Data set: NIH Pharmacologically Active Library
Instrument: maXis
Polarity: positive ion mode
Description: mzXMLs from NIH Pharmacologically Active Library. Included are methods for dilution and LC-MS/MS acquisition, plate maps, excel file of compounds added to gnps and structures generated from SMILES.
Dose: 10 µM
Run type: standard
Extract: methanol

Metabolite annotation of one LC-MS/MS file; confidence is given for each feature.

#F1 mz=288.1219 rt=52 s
(147.043;100) "C9H7O2+",(119.047;42) "C8H7O+",(288.118;15),(112.073;12),(111.071;11),(149.061;10) "C9H9O2+",(253.108;8),(177.063;8),(270.114;8) "C16H16NO3+ (loss of H2O)",(134.075;8),(271.113;7),(143.099;7),(205.045;7),(227.089;7),(148.070;7),(240.095;6),(168.020;6),(167.077;6)
Interpretation: The ion is C16H18NO4+.

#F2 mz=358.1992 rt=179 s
(340.190;100) "C21H26NO3+ (loss of H2O)",(341.194;27),(254.117;25) "C16H16NO2+",(228.101;24) "C14H14NO2+",(185.060;22) "C12H9O2+",(161.060;19) "C10H9O2+",(358.201;19) "C21H28NO4+ (precursor)",(296.165;18) "C19H22NO2+ (loss of C2H6O2)",(272.127;17) "C16H18NO3+ (loss of C5H10O)",(211.075;17) "C14H11O2+",(237.083;11),(199.073;11) "C13H11O2+",(312.154;10),(183.081;10) "C13H11O+",(322.182;9) "C21H24NO2+ (loss of 2 H2O)",(342.201;8),(273.129;7),(283.160;7)
Interpretation: The ion is C21H28NO4+.

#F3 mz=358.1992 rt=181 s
(340.191;100) "C21H26NO3+ (loss of H2O)",(185.060;42) "C12H9O2+",(341.191;28),(228.099;26) "C14H14NO2+",(272.128;24) "C16H18NO3+ (loss of C5H10O)",(254.118;22) "C16H16NO2+",(296.164;15) "C19H22NO2+ (loss of C2H6O2)",(312.159;14) "C19H22NO3+ (loss of C2H6O)",(200.146;12),(161.060;10) "C10H9O2+",(157.067;9),(358.202;9) "C21H28NO4+ (precursor)",(211.076;9) "C14H11O2+",(214.085;8) "C13H12NO2+",(199.074;7) "C13H11O2+",(342.198;7),(200.067;6),(229.102;6)
Interpretation: The ion is C21H28NO4+.

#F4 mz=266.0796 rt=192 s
(266.081;100) "C16H12NO3+ (precursor)",(208.076;46) "C14H10NO+ (loss of C2H2O2)",(240.064;29) "C14H10NO3+ (loss of C2H2)",(210.089;20) "C14H12NO+ (loss of C2O2)",(212.070;19) "C13H10NO2+ (loss of C3H2O)",(180.079;18) "C13H10N+ (loss of C3H2O3)",(179.076;16),(236.069;14) "C15H10NO2+ (loss of CH2O)",(145.051;14),(237.071;13),(228.130;12),(152.059;12),(207.064;12),(238.086;12) "C15H12NO2+ (loss of CO)",(202.110;11),(123.115;11),(209.080;11),(192.082;10) "C14H10N+ (loss of C2H2O3)"
Interpretation: The ion is C16H12NO3+.

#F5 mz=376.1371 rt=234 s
(111.026;100) "C6H7S+",(149.041;80) "C9H9S+",(125.041;43) "C7H9S+",(247.059;40),(199.056;36) "C13H11S+",(115.053;35) "C9H7+",(185.046;29) "C9H13S2+",(198.051;28),(278.124;26),(123.028;23) "C4H11S2+",(134.019;23),(232.034;22),(214.079;21),(135.025;21) "C8H7S+",(215.088;20) "C14H15S+",(116.057;19),(137.039;19),(263.095;19)
Interpretation: Best structure, with high confidence: Tiagabine, Cc1ccsc1C(=CCCN1CCCC(C(=O)O)C1)c1sccc1C (C20H25NO2S2, [M+H]+).
Structure candidates for C20H25NO2S2 [M+H]+, most likely first: Tiagabine, Cc1ccsc1C(=CCCN1CCCC(C(=O)O)C1)c1sccc1C: 0.90 | other: 0.10

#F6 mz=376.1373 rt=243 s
(111.026;100) "C6H7S+",(247.061;94) "C14H15S2+",(149.043;74) "C9H9S+",(123.026;40) "C7H7S+",(168.102;39) "C9H14NO2+",(199.055;39),(278.120;39) "C15H20NO2S+ (loss of C5H6S)",(213.073;37),(125.042;34) "C7H9S+",(214.079;32),(151.055;28),(249.058;22),(115.054;22) "C9H7+",(232.036;20),(180.095;19),(166.086;19) "C9H12NO2+",(248.064;19),(187.061;17) "C9H15S2+"
Interpretation: Best structure, with high confidence: Tiagabine, Cc1ccsc1C(=CCCN1CCCC(C(=O)O)C1)c1sccc1C (C20H25NO2S2, [M+H]+).
Structure candidates for C20H25NO2S2 [M+H]+, most likely first: Tiagabine, Cc1ccsc1C(=CCCN1CCCC(C(=O)O)C1)c1sccc1C: 0.92 | other: 0.08

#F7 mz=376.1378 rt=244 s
(149.042;100) "C9H9S+",(247.061;62) "C14H15S2+",(111.026;56) "C6H7S+",(278.120;32) "C15H20NO2S+ (loss of C5H6S)",(123.027;18) "C7H7S+",(125.043;17) "C7H9S+",(134.018;16),(168.102;14) "C9H14NO2+",(213.074;14),(115.054;13) "C9H7+",(214.082;12),(248.060;11),(151.057;10) "C9H11S+",(376.142;10) "C20H26NO2S2+ (precursor)",(279.121;10),(199.054;9),(166.085;9) "C9H12NO2+",(198.050;9)
Interpretation: Best structure, with high confidence: Tiagabine, Cc1ccsc1C(=CCCN1CCCC(C(=O)O)C1)c1sccc1C (C20H25NO2S2, [M+H]+).
Structure candidates for C20H25NO2S2 [M+H]+, most likely first: Tiagabine, Cc1ccsc1C(=CCCN1CCCC(C(=O)O)C1)c1sccc1C: 0.92 | other: 0.08

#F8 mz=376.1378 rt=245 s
(111.027;100) "C6H7S+",(149.041;98) "C9H9S+",(247.060;67) "C14H15S2+",(125.041;39) "C7H9S+",(115.055;35) "C9H7+",(123.026;31) "C7H7S+",(134.019;30),(213.074;30),(198.050;27),(214.080;25),(199.057;25) "C13H11S+",(142.087;23) "C7H12NO2+",(168.102;18) "C9H14NO2+",(278.120;17),(232.036;15),(151.057;12) "C9H11S+",(185.041;12) "C12H9S+",(248.067;12)
Interpretation: Best structure, with high confidence: Tiagabine, Cc1ccsc1C(=CCCN1CCCC(C(=O)O)C1)c1sccc1C (C20H25NO2S2, [M+H]+).
Structure candidates for C20H25NO2S2 [M+H]+, most likely first: Tiagabine, Cc1ccsc1C(=CCCN1CCCC(C(=O)O)C1)c1sccc1C: 0.92 | other: 0.08

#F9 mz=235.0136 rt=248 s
(235.015;100) "C8H6F3N2OS+ (precursor)",(166.020;37),(138.025;36),(208.003;26) "C7H5F3NOS+ (loss of HCN)",(192.992;17) "C7H4F3OS+ (loss of CH2N2)",(164.030;17) "C6H5F3NO+ (loss of C2HNS)",(150.023;11),(149.018;10) "C4H6FN2OS+ (loss of C4F2)",(139.024;7),(176.031;7) "C7H5F3NO+ (loss of CHNS)",(122.005;7),(123.996;6),(111.014;5),(96.002;5),(202.032;5),(123.012;4),(126.998;4),(140.021;3)
Interpretation: Best structure, with high confidence: Riluzole, Nc1nc2ccc(OC(F)(F)F)cc2s1 (C8H5F3N2OS, [M+H]+).
Structure candidates for C8H5F3N2OS [M+H]+, most likely first: Riluzole, Nc1nc2ccc(OC(F)(F)F)cc2s1: 0.99 | other: 0.01

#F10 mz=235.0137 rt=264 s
(235.013;100) "C8H6F3N2OS+ (precursor)",(166.018;43),(208.003;39) "C7H5F3NOS+ (loss of HCN)",(164.032;38) "C6H5F3NO+ (loss of C2HNS)",(150.023;36),(138.023;31),(140.022;26),(149.020;25) "C6H4F3O+ (loss of C2H2N2S)",(192.992;22) "C7H4F3OS+ (loss of CH2N2)",(123.024;17) "C7H4FO+",(203.094;15),(149.972;15),(171.936;15),(176.032;14) "C7H5F3NO+ (loss of CHNS)",(105.044;13),(207.039;13),(133.036;12),(126.999;12)
Interpretation: Best structure, with high confidence: Riluzole, Nc1nc2ccc(OC(F)(F)F)cc2s1 (C8H5F3N2OS, [M+H]+).
Structure candidates for C8H5F3N2OS [M+H]+, most likely first: Riluzole, Nc1nc2ccc(OC(F)(F)F)cc2s1: 0.94 | other: 0.06

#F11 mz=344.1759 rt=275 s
(215.063;100) "C14H12Cl+",(180.093;68),(137.016;51) "C8H6Cl+",(178.078;44),(179.084;43) "C14H11+",(165.069;28) "C13H9+",(102.046;21),(139.011;20),(181.097;20),(217.063;16),(103.053;16) "C8H7+",(130.121;15) "C7H16NO+",(145.053;14),(213.987;14),(156.863;13),(313.196;12),(187.101;12),(192.042;11)
Interpretation: [M+H]+ of C21H26ClNO: Clemastine, CN1CCCC1CCOC(C)(c1ccccc1)c1ccc(Cl)cc1, or an isomer much like it. Likely class: Benzene and substituted derivatives.
Structure candidates for C21H26ClNO [M+H]+, most likely first: Clemastine, CN1CCCC1CCOC(C)(c1ccccc1)c1ccc(Cl)cc1: 0.28 | other: 0.72

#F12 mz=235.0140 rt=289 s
(235.013;100) "C8H6F3N2OS+ (precursor)",(123.999;48),(138.025;37),(150.025;31),(164.033;30) "C6H5F3NO+ (loss of C2HNS)",(111.016;29) "C2H2F3N2+",(166.019;28),(149.018;27),(208.003;21) "C7H5F3NOS+ (loss of HCN)",(126.998;20),(192.987;16),(96.000;14),(144.005;13) "C6HF3N+ (loss of C2H5NOS)",(81.917;13),(146.074;12),(200.767;12),(160.098;11),(175.960;11)
Interpretation: Best structure, with high confidence: Riluzole, Nc1nc2ccc(OC(F)(F)F)cc2s1 (C8H5F3N2OS, [M+H]+). Likely class: Benzothiazoles.
Structure candidates for C8H5F3N2OS [M+H]+, most likely first: Riluzole, Nc1nc2ccc(OC(F)(F)F)cc2s1: 1.00 | other: 0.00

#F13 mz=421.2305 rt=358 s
(321.144;100) "C12H27NaO6P+",(146.981;77) "C2H5NaO4P+",(421.233;47) "C18H39NaO7P+ (precursor)",(221.053;44),(203.041;35),(141.086;21),(322.140;12),(419.188;9),(262.910;9),(323.151;9),(164.987;9),(211.148;8) "C16H19+",(118.923;8),(149.028;8),(238.023;8),(187.916;8),(411.840;8),(241.182;8) "C14H25O3+"
Interpretation: Likely formula C18H39O7P ([M+Na]+, ion C18H39NaO7P+). Likely class: Organic phosphoric acids and derivatives.
Structure candidates for C18H39O7P [M+Na]+, most likely first: Tri(butoxyethyl)phosphate, CCCCOCCOP(=O)(OCCOCCCC)OCCOCCCC: 0.16 | other: 0.84

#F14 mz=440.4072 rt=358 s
(283.262;100) "C18H35O2+",(340.319;72) "C21H42NO2+",(341.323;20),(284.266;17),(440.407;16) "C27H54NO3+ (precursor)",(102.091;14) "C5H12NO+",(300.283;10),(285.266;6),(301.287;5),(342.324;4),(128.107;3),(103.090;3),(302.309;3),(291.914;3),(384.344;3),(166.160;3),(167.904;3),(199.944;3)
Interpretation: Likely formula C27H53NO3 ([M+H]+, ion C27H54NO3+). Likely class: Fatty Acyls.
Structure candidates for C27H53NO3 [M+H]+, most likely first: CCCCCCCCCCCCCCCC(=O)OCCN1C(C)(C)CC(O)CC1(C)C (in silico): 0.21 | other: 0.79

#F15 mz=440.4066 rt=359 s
(283.263;100) "C18H35O2+",(340.319;51) "C21H42NO2+",(102.092;22) "C5H12NO+",(284.265;22),(341.321;14),(440.407;7) "C27H54NO3+ (precursor)",(184.168;6) "C11H22NO+",(300.290;4) "C18H38NO2+",(103.095;4),(185.176;4),(128.107;3),(342.327;3),(140.158;3),(123.115;3),(340.234;3),(92.117;2),(109.104;2),(148.150;2)
Interpretation: Likely formula C27H53NO3 ([M+H]+, ion C27H54NO3+). Likely class: Fatty Acyls.
Structure candidates for C27H53NO3 [M+H]+, most likely first: CCCCCCCCCCCCCCCC(=O)OCCN1C(C)(C)CC(O)CC1(C)C (in silico): 0.21 | other: 0.79

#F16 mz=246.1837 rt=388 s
(230.154;100) "C15H20NO+ (loss of CH4)",(246.185;81) "C16H24NO+ (precursor)",(231.160;43),(216.136;17) "C14H18NO+ (loss of C2H6)",(215.131;15),(214.122;12),(221.105;9),(217.137;7),(190.120;6) "C12H16NO+ (loss of C4H8)",(189.114;6),(147.102;6),(174.125;5),(232.161;5),(162.131;5),(233.161;5),(146.096;5) "C10H12N+",(173.086;4),(230.742;4)
Interpretation: Likely formula C16H23NO ([M+H]+, ion C16H24NO+).
Structure candidates for C16H23NO [M+H]+, most likely first: 5,7-ditert-butyl-2-methyl-1,3-benzoxazole, Cc1nc2cc(C(C)(C)C)cc(C(C)(C)C)c2o1: 0.33 | 6,8-ditert-butyl-2H-pyrano[2,3-c]pyridine, CC(C)(C)c1cc2c(c(C(C)(C)C)n1)OCC=C2: 0.04 | other: 0.63

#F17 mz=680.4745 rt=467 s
(495.266;100) "C30H40O4P+",(439.205;65) "C26H32O4P+",(551.327;59) "C34H48O4P+",(383.137;56) "C22H24O4P+",(496.270;55),(607.389;55) "C38H56O4P+ (loss of C4H11N)",(552.326;31) "C33H47NO4P+",(663.461;20),(608.397;19),(327.081;15),(664.457;13),(440.203;12),(441.210;11),(497.277;9) "C30H42O4P+",(498.259;8),(308.111;8),(384.147;8),(498.286;8)
Interpretation: The ion is C42H67NO4P+. Likely class: Organic phosphoric acids and derivatives.

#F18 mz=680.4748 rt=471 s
(495.264;100) "C30H40O4P+",(439.201;74) "C26H32O4P+",(551.326;69) "C34H48O4P+",(607.393;54) "C38H56O4P+ (loss of C4H11N)",(496.269;48),(383.138;31) "C22H24O4P+",(552.332;28),(440.206;27),(608.386;22) "C37H55NO4P+ (loss of C5H12)",(327.073;13) "C18H16O4P+",(384.143;13),(663.455;12) "C42H64O4P+ (loss of NH3)",(609.396;8),(251.049;7),(497.269;6),(553.322;5),(664.449;5) "C41H63NO4P+ (loss of CH4)",(677.487;5)
Interpretation: The ion is C42H67NO4P+. Likely class: Organic phosphoric acids and derivatives.

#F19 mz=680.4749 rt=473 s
(495.262;100) "C30H40O4P+",(439.201;86) "C26H32O4P+",(551.324;75) "C34H48O4P+",(607.386;53) "C38H56O4P+ (loss of C4H11N)",(496.267;52),(383.138;33) "C22H24O4P+",(552.326;27),(327.081;19),(663.447;18) "C42H64O4P+ (loss of NH3)",(440.204;17),(608.394;13),(384.146;10),(664.447;8) "C41H63NO4P+ (loss of CH4)",(609.390;7),(497.267;6),(308.104;6),(251.043;6) "C12H12O4P+",(441.205;5)
Interpretation: The ion is C42H67NO4P+. Likely class: Organic phosphoric acids and derivatives.

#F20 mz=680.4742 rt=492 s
(495.266;100) "C30H40O4P+",(551.327;62) "C34H48O4P+",(439.200;58) "C26H32O4P+",(607.390;37) "C38H56O4P+ (loss of C4H11N)",(496.270;32),(440.209;23),(608.390;23) "C37H55NO4P+ (loss of C5H12)",(383.140;22) "C22H24O4P+",(327.081;20),(552.330;19),(384.144;13),(497.267;11),(663.453;7) "C42H64O4P+ (loss of NH3)",(680.465;7),(677.436;6),(664.453;5) "C41H63NO4P+ (loss of CH4)",(307.099;5),(303.303;5) "C22H39+"
Interpretation: The ion is C42H67NO4P+. Likely class: Organic phosphoric acids and derivatives.

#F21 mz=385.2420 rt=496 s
(160.996;100),(273.119;77) "C11H21N4S2+",(102.012;48),(385.241;30) "C19H37N4S2+ (precursor)",(118.973;25) "C2H3N2S2+",(274.120;17),(231.097;11) "C10H19N2S2+",(161.994;11),(327.156;7),(252.897;7),(70.015;7),(141.894;6),(172.116;6) "C9H18NS+",(103.012;6),(185.116;6),(312.165;6),(203.222;5) "C10H27N4+",(275.119;5)
Interpretation: Likely formula C19H36N4S2 ([M+H]+, ion C19H37N4S2+).
Structure candidates for C19H36N4S2 [M+H]+, most likely first: 4,6-bis(octylsulfanyl)-1,3,5-triazin-2-amine, CCCCCCCCSc1nc(N)nc(SCCCCCCCC)n1: 0.37 | 6-(dioctylamino)-1H-1,3,5-triazine-2,4-dithione, CCCCCCCCN(CCCCCCCC)c1nc(=S)[nH]c(=S)[nH]1: 0.11 | 6-[bis(2-ethylhexyl)amino]-1H-1,3,5-triazine-2,4-dithione, CCCCC(CC)CN(CC(CC)CCCC)c1nc(=S)[nH]c(=S)[nH]1: 0.08 | CCCCC(CC)CSc1nc(N)nc(SCC(CC)CCCC)n1 (in silico): 0.06 | other: 0.38

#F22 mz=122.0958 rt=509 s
(106.066;100) "C7H8N+ (loss of CH4)",(107.071;31),(94.064;19) "C6H8N+ (loss of C2H4)",(69.967;19),(93.053;16),(120.079;14),(122.095;11) "C8H12N+ (precursor)",(108.070;5)
Interpretation: Likely formula C8H11N ([M+H]+, ion C8H12N+).
Structure candidates for C8H11N [M+H]+, most likely first: 2,4,6-Trimethylpyridine, Cc1cc(C)nc(C)c1: 0.13 | N,N-Dimethylaniline, CN(C)c1ccccc1: 0.06 | other: 0.81
